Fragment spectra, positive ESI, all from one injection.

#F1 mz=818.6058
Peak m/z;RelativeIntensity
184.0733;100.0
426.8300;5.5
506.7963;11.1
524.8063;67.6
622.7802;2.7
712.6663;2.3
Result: Level 3: PC O-40:7 | C48H84NO7P | [M+H]+. Only the total of carbons and double bonds is known. Elutes at 642 s.

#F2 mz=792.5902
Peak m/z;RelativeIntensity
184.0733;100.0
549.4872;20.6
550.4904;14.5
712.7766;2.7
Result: [M+H]+ of PC O-38:6, C46H82NO7P (rule-based lipid annotation). Sum composition; the individual chains are not resolved. Elutes at 674 s.
Annotated peaks: 549.4872 C35H65O4+

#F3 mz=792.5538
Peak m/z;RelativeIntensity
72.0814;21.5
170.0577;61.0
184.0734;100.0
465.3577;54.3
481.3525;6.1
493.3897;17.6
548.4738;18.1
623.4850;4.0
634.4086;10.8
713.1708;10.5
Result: Composition C45H79NO8P+; not identified further. Elutes at 635 s.
Annotated peaks: 72.0814 C4H10N+ | 170.0577 C4H13NO4P+ | 465.3577 C28H49O5+ | 493.3897 C30H53O5+

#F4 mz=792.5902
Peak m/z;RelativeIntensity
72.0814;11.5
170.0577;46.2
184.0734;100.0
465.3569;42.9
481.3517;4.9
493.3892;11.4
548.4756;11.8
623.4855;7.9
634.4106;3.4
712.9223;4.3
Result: [M+H]+ of PC O-38:6, C46H82NO7P (rule-based lipid annotation). Elutes at 636 s.
Annotated peaks: 72.0814 C4H10N+ | 170.0577 C4H13NO4P+

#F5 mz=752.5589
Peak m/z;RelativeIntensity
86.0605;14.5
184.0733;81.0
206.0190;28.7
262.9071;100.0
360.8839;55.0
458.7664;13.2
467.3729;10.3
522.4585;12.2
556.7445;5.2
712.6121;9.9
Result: Precursor ion composition C43H79NO7P+; no structure assigned. Elutes at 630 s.
Annotated peaks: 86.0605 C4H8NO+

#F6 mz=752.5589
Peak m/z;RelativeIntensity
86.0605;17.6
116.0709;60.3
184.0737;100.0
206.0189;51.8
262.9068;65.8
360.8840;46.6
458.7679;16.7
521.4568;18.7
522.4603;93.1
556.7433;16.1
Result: Level 4: C43H79NO7P+. Elutes at 633 s.
Annotated peaks: 86.0605 C4H8NO+ | 116.0709 C5H10NO2+ | 521.4568 C33H61O4+

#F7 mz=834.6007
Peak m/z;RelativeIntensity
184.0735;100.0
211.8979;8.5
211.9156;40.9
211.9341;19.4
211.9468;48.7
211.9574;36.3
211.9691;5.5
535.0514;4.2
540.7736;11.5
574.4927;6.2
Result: Level 3: PC 40:6 | C48H84NO8P | [M+H]+. Only the total of carbons and double bonds is known. Elutes at 629 s.

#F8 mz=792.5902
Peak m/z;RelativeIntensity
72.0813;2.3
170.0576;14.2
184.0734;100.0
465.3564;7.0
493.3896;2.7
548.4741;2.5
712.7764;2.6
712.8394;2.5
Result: ether phosphatidylcholine; PC O-38:6; C46H82NO7P; [M+H]+. Sum composition; the individual chains are not resolved. Elutes at 639 s.
Annotated peaks: 170.0576 C4H13NO4P+

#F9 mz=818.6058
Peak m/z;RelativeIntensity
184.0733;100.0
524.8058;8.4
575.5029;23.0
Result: [M+H]+ of PC O-40:7, C48H84NO7P (rule-based lipid annotation). Sum composition; the individual chains are not resolved. Elutes at 677 s.
Annotated peaks: 575.5029 C37H67O4+

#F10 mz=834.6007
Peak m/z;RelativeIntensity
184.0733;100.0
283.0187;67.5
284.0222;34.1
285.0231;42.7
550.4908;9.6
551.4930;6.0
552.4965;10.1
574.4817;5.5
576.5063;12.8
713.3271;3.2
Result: PC 40:6, C48H84NO8P, [M+H]+; phosphatidylcholine by its class-specific fragments. Only the total of carbons and double bonds is known. Elutes at 662 s.

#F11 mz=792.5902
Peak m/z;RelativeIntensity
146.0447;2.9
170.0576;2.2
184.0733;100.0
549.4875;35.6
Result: Level 3: PC O-38:6 | C46H82NO7P | [M+H]+. Only the total of carbons and double bonds is known. Elutes at 668 s.
Annotated peaks: 549.4875 C35H65O4+

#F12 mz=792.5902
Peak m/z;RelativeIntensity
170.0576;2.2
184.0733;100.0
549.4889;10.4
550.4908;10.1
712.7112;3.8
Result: [M+H]+ of PC O-38:6, C46H82NO7P (rule-based lipid annotation). Sum composition; the individual chains are not resolved. Elutes at 677 s.
Annotated peaks: 549.4889 C35H65O4+

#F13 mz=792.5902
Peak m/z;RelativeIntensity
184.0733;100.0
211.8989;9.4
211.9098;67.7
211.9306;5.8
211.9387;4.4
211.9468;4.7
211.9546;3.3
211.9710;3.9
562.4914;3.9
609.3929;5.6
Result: [M+H]+ of PC O-38:6, C46H82NO7P (rule-based lipid annotation). Elutes at 689 s.
Annotated peaks: 609.3929 C34H58O7P+

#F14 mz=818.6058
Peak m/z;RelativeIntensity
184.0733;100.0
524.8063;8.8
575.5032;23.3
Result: ether phosphatidylcholine; PC O-40:7; C48H84NO7P; [M+H]+. Sum composition; the individual chains are not resolved. Elutes at 674 s.
Annotated peaks: 575.5032 C37H67O4+

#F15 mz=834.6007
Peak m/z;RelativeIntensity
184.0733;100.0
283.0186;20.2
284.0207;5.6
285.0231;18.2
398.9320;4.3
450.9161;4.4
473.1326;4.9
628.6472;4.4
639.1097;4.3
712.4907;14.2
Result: phosphatidylcholine; PC 40:6; C48H84NO8P; [M+H]+. Sum composition; the individual chains are not resolved. Elutes at 671 s.
Annotated peaks: 712.4907 C39H71NO8P+

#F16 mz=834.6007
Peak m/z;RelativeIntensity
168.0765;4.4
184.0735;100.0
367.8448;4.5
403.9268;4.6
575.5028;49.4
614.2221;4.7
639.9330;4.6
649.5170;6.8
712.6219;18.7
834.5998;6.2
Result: Level 3: PC 40:6 | C48H84NO8P | [M+H]+. Sum composition; the individual chains are not resolved. Elutes at 689 s.
Annotated peaks: 575.5028 C37H67O4+ | 649.5170 C36H74O7P+ | 834.5998 C48H85NO8P+ precursor

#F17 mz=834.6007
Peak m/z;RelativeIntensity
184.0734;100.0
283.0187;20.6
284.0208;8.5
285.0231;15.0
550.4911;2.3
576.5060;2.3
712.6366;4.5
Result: Lipid: PC 40:6 (C48H84NO8P, [M+H]+). Only the total of carbons and double bonds is known. Elutes at 665 s.

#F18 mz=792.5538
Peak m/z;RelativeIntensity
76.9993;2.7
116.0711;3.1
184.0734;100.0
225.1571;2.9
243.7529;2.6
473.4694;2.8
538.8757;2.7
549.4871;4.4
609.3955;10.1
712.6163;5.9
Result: Composition C45H79NO8P+; not identified further. Class: Glycerophospholipids. Elutes at 688 s.
Annotated peaks: 549.4871 C35H65O4+

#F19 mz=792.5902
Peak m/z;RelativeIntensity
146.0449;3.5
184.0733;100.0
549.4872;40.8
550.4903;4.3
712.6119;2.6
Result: ether phosphatidylcholine; PC O-38:6; C46H82NO7P; [M+H]+. Elutes at 671 s.
Annotated peaks: 549.4872 C35H65O4+

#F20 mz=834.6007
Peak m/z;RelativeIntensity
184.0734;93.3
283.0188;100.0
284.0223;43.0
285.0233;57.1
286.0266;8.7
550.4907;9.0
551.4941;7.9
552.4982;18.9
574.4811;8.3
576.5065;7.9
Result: Lipid: PC 40:6 (C48H84NO8P, [M+H]+). Sum composition; the individual chains are not resolved. Elutes at 656 s.
Annotated peaks: 552.4982 C34H66NO4+

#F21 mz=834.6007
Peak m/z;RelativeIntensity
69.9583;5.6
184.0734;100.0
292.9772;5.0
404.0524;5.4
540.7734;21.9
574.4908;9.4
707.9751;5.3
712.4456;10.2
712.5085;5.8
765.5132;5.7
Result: [M+H]+ of PC 40:6, C48H84NO8P (rule-based lipid annotation). Elutes at 632 s.

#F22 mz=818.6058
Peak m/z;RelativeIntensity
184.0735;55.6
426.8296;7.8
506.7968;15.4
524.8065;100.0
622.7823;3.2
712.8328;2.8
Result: Lipid: PC O-40:7 (C48H84NO7P, [M+H]+). Elutes at 636 s.

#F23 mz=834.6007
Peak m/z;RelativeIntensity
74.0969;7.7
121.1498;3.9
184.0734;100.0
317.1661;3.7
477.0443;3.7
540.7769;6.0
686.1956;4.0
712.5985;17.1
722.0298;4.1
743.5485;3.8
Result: phosphatidylcholine; PC 40:6; C48H84NO8P; [M+H]+. Sum composition; the individual chains are not resolved. Elutes at 641 s.
Annotated peaks: 74.0969 C4H12N+

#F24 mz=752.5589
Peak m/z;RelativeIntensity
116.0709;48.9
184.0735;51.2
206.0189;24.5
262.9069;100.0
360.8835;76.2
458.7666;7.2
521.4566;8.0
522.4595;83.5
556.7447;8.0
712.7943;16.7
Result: Level 4: C43H79NO7P+. Elutes at 635 s.
Annotated peaks: 116.0709 C5H10NO2+ | 521.4566 C33H61O4+

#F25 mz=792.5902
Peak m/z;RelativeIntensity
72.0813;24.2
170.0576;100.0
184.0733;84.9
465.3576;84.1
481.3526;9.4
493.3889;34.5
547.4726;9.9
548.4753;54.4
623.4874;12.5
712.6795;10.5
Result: [M+H]+ of PC O-38:6, C46H82NO7P (rule-based lipid annotation). Sum composition; the individual chains are not resolved. Elutes at 633 s.
Annotated peaks: 72.0813 C4H10N+ | 170.0576 C4H13NO4P+ | 547.4726 C35H63O4+

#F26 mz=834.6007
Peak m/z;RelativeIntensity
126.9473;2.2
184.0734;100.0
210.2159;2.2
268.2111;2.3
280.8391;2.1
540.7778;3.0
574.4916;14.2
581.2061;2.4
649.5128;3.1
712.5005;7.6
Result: phosphatidylcholine; PC 40:6; C48H84NO8P; [M+H]+. Elutes at 620 s.

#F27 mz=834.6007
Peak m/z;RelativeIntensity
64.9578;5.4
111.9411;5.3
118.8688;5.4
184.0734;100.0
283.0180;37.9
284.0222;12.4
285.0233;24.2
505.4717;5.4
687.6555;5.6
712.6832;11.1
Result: Lipid: PC 40:6 (C48H84NO8P, [M+H]+). Only the total of carbons and double bonds is known. Elutes at 674 s.

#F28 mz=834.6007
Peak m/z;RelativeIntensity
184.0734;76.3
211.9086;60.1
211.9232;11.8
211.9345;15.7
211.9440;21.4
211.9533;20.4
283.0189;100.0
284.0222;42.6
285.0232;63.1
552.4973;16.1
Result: Lipid: PC 40:6 (C48H84NO8P, [M+H]+). Elutes at 653 s.

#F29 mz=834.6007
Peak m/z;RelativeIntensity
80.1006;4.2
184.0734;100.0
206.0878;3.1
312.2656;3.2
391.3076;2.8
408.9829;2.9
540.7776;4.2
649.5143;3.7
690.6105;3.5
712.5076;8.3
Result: phosphatidylcholine; PC 40:6; C48H84NO8P; [M+H]+. Elutes at 647 s.

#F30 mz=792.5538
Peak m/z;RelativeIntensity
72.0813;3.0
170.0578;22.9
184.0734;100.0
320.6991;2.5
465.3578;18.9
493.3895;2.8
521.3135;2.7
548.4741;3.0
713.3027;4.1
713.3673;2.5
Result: Composition C45H79NO8P+; not identified further. Class: Glycerophospholipids. Elutes at 638 s.
Annotated peaks: 170.0578 C4H13NO4P+ | 465.3578 C28H49O5+

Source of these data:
Organism or sample type: Saccharomyces cerevisiae
Mass spectrometer: Q Exactive
Material: yeast lipid extract spiked with target lipid standards
Method: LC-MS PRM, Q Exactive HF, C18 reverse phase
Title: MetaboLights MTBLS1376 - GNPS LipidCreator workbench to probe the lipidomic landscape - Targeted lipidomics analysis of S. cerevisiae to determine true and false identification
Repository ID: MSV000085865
